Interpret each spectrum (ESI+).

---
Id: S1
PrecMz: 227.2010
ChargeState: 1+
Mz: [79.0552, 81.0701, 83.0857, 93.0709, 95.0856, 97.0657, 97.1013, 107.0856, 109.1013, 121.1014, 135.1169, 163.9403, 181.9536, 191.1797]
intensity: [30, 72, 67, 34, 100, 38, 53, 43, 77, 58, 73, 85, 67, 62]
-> Composition C14H27O2+; not identified further. Estimated probability 1.00. Retention time: 2.4 min.

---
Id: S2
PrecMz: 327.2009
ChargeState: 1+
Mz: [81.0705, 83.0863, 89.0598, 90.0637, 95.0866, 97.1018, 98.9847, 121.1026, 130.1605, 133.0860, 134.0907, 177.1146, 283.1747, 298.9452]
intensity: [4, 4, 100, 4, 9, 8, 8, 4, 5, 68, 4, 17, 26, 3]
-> [M+H]+ of C14H30O8: heptaethylene glycol, OCCOCCOCCOCCOCCOCCOCCO. Likely class: Organooxygen compounds. Estimated probability 0.95. Retention time: 2.4 min.
Possible structures for C14H30O8 [M+H]+ (probability): heptaethylene glycol, OCCOCCOCCOCCOCCOCCOCCO, p=0.95 | something else, p=0.05

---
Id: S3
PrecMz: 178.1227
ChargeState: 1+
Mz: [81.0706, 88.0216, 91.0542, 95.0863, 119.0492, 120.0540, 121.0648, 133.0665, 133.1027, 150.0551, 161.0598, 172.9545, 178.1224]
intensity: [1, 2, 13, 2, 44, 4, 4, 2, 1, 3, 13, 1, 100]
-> Composition C11H16NO+; not identified further. Estimated probability 1.00. Retention time: 2.4 min.

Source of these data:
Listed for the study as a whole: Homo sapiens, Propionibacterium acnes
Acquired on: Q Exactive
Preparation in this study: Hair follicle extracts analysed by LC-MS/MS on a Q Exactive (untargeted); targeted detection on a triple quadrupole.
Title: hair follicles propimycin detection
Repository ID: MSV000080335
